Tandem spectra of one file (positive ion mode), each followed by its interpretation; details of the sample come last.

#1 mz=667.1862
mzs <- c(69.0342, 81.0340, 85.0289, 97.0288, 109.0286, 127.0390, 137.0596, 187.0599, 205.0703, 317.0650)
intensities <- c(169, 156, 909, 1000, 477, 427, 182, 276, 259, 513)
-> Tentative composition C30H35O17+. (p = 0.82). Collision energy 27.5.
Structure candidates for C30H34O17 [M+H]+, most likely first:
- COc1cc(-c2oc3cc(O)cc(O)c3c(=O)c2OC2OC(COC3OC(C)C(O)C(O)C3O)C(O)C(O)C2OC(C)=O)ccc1O, p=15%
- CC(=O)OC1C(Oc2c(-c3ccc(O)c(O)c3)oc3cc(O)cc(O)c3c2=O)OC(COCC2OC(C)C(O)C(O)C2O)C(O)C1O, p=4%
- none of these, p=81%
Annotated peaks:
- 317.0650 = C16H13O7+
- 205.0703 = C8H13O6+
- 187.0599 = C8H11O5+
- 137.0596 = C8H9O2+
- 127.0390 = C6H7O3+
- 109.0286 = C6H5O2+
- 97.0288 = C5H5O2+
- 85.0289 = C4H5O2+
- 81.0340 = C5H5O+
- 69.0342 = C4H5O+

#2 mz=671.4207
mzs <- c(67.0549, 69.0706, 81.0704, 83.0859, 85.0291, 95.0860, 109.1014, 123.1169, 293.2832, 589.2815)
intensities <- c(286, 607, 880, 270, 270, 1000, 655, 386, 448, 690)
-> C32H63O14+; most likely C32H62O14 as [M+H]+. No structure assigned. (p = 0.90). Collision energy 27.5.
Annotated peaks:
- 293.2832 = C20H37O+
- 123.1169 = C9H15+
- 109.1014 = C8H13+
- 95.0860 = C7H11+
- 85.0291 = C4H5O2+
- 83.0859 = C6H11+
- 81.0704 = C6H9+
- 69.0706 = C5H9+
- 67.0549 = C5H7+

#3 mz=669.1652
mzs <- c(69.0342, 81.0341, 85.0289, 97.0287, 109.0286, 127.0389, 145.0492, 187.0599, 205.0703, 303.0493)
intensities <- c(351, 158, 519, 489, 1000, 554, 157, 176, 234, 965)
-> C29H33O18+; most likely C29H32O18 as [M+H]+. No structure assigned. Likely class: Flavonoids. (p = 0.95). Collision energy 27.5.
Annotated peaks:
- 303.0493 = C15H11O7+
- 205.0703 = C8H13O6+
- 187.0599 = C8H11O5+
- 145.0492 = C6H9O4+
- 127.0389 = C6H7O3+
- 109.0286 = C6H5O2+
- 97.0287 = C5H5O2+
- 85.0289 = C4H5O2+
- 81.0341 = C5H5O+
- 69.0342 = C4H5O+

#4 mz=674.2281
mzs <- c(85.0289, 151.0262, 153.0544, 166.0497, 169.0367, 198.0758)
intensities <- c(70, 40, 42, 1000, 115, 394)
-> Composition C29H40NO17+; not identified further. (p = 0.98). Collision energy 27.5.
Annotated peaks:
- 198.0758 = C9H12NO4+
- 169.0367 = C7H7NO4+•
- 166.0497 = C8H8NO3+
- 153.0544 = C8H9O3+
- 85.0289 = C4H5O2+

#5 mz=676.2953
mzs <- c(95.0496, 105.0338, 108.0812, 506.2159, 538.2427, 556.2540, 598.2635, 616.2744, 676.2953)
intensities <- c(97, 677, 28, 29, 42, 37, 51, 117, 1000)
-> C34H46NO13+; most likely C34H45NO13 as [M+H]+. No structure assigned. Likely class: Prenol lipids. (p = 0.93). Collision energy 27.5.
Annotated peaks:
- 676.2953 = C34H46NO13+ precursor
- 616.2744 = C32H42NO11+ (C2H4O2 lost)
- 598.2635 = C32H40NO10+ (C2H6O3 lost)
- 556.2540 = C30H38NO9+ (C4H8O4 lost)
- 538.2427 = C30H36NO8+ (C4H10O5 lost)
- 108.0812 = C7H10N+
- 105.0338 = C7H5O+
- 95.0496 = C6H7O+

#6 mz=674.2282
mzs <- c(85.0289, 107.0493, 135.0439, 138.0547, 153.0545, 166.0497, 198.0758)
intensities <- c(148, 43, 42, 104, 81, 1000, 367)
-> Composition C29H40NO17+; not identified further. (p = 0.98). Collision energy 27.5.
Annotated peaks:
- 198.0758 = C9H12NO4+
- 166.0497 = C8H8NO3+
- 153.0545 = C8H9O3+
- 138.0547 = C7H8NO2+
- 135.0439 = C8H7O2+
- 107.0493 = C7H7O+
- 85.0289 = C4H5O2+

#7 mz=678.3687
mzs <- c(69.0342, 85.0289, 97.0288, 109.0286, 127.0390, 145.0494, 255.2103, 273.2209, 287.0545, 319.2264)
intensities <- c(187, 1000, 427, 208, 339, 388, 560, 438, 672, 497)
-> C32H56NO14+; most likely C32H52O14 as [M+NH4]+. No structure assigned. Likely class: Prenol lipids. (p = 0.93). Collision energy 27.5.
Structure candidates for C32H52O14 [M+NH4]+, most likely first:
- CC1(C(=O)OC2OC(COC3OC(CO)C(O)C(O)C3O)C(O)C(O)C2O)CCCC2(C)C3CCC4CC3(CCC12)CC4(O)CO, p=23%
- CC1(C(=O)OC2OC(CO)C(O)C(O)C2OC2OC(CO)C(O)C(O)C2O)CCCC2(C)C3CCC4CC3(CCC12)CC4(O)CO (in silico), p=7%
- CC1(C(=O)OC2OC(CO)C(O)C(O)C2O)CCCC2(C)C3CCC4CC3(CCC12)CC4(CO)OC1OC(CO)C(O)C(O)C1O, p=4%
- none of these, p=66%
Annotated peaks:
- 319.2264 = C20H31O3+
- 287.0545 = C15H11O6+
- 273.2209 = C19H29O+
- 255.2103 = C19H27+
- 145.0494 = C6H9O4+
- 127.0390 = C6H7O3+
- 109.0286 = C6H5O2+
- 97.0288 = C5H5O2+
- 85.0289 = C4H5O2+
- 69.0342 = C4H5O+

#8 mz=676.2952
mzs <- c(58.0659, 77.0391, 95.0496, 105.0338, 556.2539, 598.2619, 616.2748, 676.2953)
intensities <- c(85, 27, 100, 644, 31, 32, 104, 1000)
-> C34H46NO13+; most likely C34H45NO13 as [M+H]+. No structure assigned. Likely class: Prenol lipids. (p = 0.94). Collision energy 27.5.
Annotated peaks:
- 676.2953 = C34H46NO13+ precursor
- 616.2748 = C32H42NO11+ (C2H4O2 lost)
- 556.2539 = C30H38NO9+ (C4H8O4 lost)
- 105.0338 = C7H5O+
- 95.0496 = C6H7O+
- 77.0391 = C6H5+
- 58.0659 = C3H8N+

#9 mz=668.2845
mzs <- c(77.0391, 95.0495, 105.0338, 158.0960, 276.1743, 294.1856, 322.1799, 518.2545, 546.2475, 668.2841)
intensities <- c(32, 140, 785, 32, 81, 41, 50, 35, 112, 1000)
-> C39H42NO9+; most likely C39H41NO9 as [M+H]+. No structure assigned. Likely class: Prenol lipids. (p = 0.94). Collision energy 27.5.
Annotated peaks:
- 668.2841 = C39H42NO9+ precursor
- 546.2475 = C32H36NO7+ (C7H6O2 lost)
- 518.2545 = C31H36NO6+ (C8H6O3 lost)
- 322.1799 = C21H24NO2+
- 294.1856 = C20H24NO+
- 276.1743 = C20H22N+
- 158.0960 = C11H12N+
- 105.0338 = C7H5O+
- 95.0495 = C6H7O+
- 77.0391 = C6H5+

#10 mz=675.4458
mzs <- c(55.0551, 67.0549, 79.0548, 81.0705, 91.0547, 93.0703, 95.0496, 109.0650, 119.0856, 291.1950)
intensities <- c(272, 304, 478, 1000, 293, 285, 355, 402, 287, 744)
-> Composition C39H63O9+; not identified further. (p = 0.93). Collision energy 27.5.
Annotated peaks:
- 291.1950 = C18H27O3+
- 119.0856 = C9H11+
- 109.0650 = C7H9O+
- 95.0496 = C6H7O+
- 93.0703 = C7H9+
- 91.0547 = C7H7+
- 81.0705 = C6H9+
- 79.0548 = C6H7+
- 67.0549 = C5H7+
- 55.0551 = C4H7+

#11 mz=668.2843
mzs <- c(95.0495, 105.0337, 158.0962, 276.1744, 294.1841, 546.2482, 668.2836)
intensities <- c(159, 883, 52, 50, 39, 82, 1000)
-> Composition C39H42NO9+; not identified further. Likely class: Prenol lipids. (p = 0.97). Collision energy 27.5.
Annotated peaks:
- 668.2836 = C39H42NO9+ precursor
- 546.2482 = C32H36NO7+ (C7H6O2 lost)
- 276.1744 = C20H22N+
- 158.0962 = C11H12N+
- 105.0337 = C7H5O+
- 95.0495 = C6H7O+

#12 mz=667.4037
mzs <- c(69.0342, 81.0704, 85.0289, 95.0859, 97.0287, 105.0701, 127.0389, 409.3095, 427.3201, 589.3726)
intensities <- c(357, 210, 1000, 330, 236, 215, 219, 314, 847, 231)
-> Composition C36H59O11+; not identified further. (p = 0.91). Collision energy 27.5.
Annotated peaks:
- 589.3726 = C34H53O8+ (C2H6O3 lost)
- 427.3201 = C28H43O3+
- 409.3095 = C28H41O2+
- 127.0389 = C6H7O3+
- 105.0701 = C8H9+
- 97.0287 = C5H5O2+
- 95.0859 = C7H11+
- 85.0289 = C4H5O2+
- 81.0704 = C6H9+
- 69.0342 = C4H5O+

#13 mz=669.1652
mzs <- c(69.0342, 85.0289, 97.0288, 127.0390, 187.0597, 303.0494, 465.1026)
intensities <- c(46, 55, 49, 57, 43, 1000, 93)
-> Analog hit: Quercetin 3-O-sophoroside | O=c1c(OC2OC(CO)C(O)C(O)C2OC2OC(CO)C(O)C(O)C2O)c(-c2ccc(O)c(O)c2)oc2cc(O)cc(O)c12 | [M+H]+ | delta +42.0106 | +C2H2O. Formula C29H32O18, [M+H]+. Treat the relationship as a lead only. Collision energy 27.5.
Annotated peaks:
- 303.0494 = C15H11O7+
- 187.0597 = C8H11O5+
- 127.0390 = C6H7O3+
- 97.0288 = C5H5O2+
- 85.0289 = C4H5O2+
- 69.0342 = C4H5O+

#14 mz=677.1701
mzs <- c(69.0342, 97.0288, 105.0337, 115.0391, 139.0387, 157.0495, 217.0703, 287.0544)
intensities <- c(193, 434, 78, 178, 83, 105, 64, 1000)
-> Composition C31H33O17+; not identified further. Likely class: Flavonoids. (p = 0.97). Collision energy 27.5.
Annotated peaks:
- 287.0544 = C15H11O6+
- 217.0703 = C9H13O6+
- 157.0495 = C7H9O4+
- 139.0387 = C7H7O3+
- 115.0391 = C5H7O3+
- 105.0337 = C7H5O+
- 97.0288 = C5H5O2+
- 69.0342 = C4H5O+

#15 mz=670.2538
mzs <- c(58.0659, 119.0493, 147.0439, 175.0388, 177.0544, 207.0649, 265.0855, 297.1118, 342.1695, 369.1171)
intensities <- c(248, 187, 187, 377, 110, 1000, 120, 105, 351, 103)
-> Composition C27H44NO18+; not identified further. (p = 0.99). Collision energy 27.5.
Annotated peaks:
- 369.1171 = C17H21O9+
- 342.1695 = C20H24NO4+
- 297.1118 = C18H17O4+
- 265.0855 = C17H13O3+
- 207.0649 = C11H11O4+
- 177.0544 = C10H9O3+
- 175.0388 = C10H7O3+
- 147.0439 = C9H7O2+
- 119.0493 = C8H7O+

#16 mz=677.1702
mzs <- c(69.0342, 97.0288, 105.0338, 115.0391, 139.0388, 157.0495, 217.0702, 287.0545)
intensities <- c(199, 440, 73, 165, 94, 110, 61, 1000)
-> Composition C31H33O17+; not identified further. Likely class: Flavonoids. (p = 0.97). Collision energy 27.5.
Annotated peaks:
- 287.0545 = C15H11O6+
- 217.0702 = C9H13O6+
- 157.0495 = C7H9O4+
- 139.0388 = C7H7O3+
- 115.0391 = C5H7O3+
- 105.0338 = C7H5O+
- 97.0288 = C5H5O2+
- 69.0342 = C4H5O+

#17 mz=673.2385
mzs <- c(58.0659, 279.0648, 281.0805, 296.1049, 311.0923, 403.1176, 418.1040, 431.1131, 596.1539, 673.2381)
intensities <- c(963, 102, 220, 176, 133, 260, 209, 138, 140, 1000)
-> Not annotated. Collision energy 27.5.

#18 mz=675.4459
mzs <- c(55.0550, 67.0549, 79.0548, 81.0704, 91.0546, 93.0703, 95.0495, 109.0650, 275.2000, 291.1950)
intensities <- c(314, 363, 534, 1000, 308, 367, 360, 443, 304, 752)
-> Composition C39H63O9+; not identified further. (p = 0.93). Collision energy 27.5.
Annotated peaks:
- 291.1950 = C18H27O3+
- 275.2000 = C18H27O2+
- 109.0650 = C7H9O+
- 95.0495 = C6H7O+
- 93.0703 = C7H9+
- 91.0546 = C7H7+
- 81.0704 = C6H9+
- 79.0548 = C6H7+
- 67.0549 = C5H7+
- 55.0550 = C4H7+

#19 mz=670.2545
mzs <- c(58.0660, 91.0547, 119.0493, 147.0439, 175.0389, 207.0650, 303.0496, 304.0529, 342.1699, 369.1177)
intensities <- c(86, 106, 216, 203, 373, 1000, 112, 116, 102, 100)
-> C27H44NO18+; most likely C27H40O18 as [M+NH4]+. No structure assigned. (p = 0.96). Collision energy 27.5.
Annotated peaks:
- 369.1177 = C17H21O9+
- 342.1699 = C20H24NO4+
- 303.0496 = C15H11O7+
- 207.0650 = C11H11O4+
- 175.0389 = C10H7O3+
- 147.0439 = C9H7O2+
- 119.0493 = C8H7O+
- 91.0547 = C7H7+

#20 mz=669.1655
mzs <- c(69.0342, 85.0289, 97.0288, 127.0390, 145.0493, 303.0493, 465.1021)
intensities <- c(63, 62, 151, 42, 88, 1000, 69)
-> C29H33O18+; most likely C29H32O18 as [M+H]+. No structure assigned. Likely class: Flavonoids. (p = 0.97). Collision energy 27.5.
Annotated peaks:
- 465.1021 = C21H21O12+
- 303.0493 = C15H11O7+
- 145.0493 = C6H9O4+
- 127.0390 = C6H7O3+
- 97.0288 = C5H5O2+
- 85.0289 = C4H5O2+
- 69.0342 = C4H5O+

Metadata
Species named by the depositors: Aconitum carmichaelii
Instrument: Q Exactive
Study: Reference metabolome of Aconitum carmichaelii, several tissues, redundant spectra removed
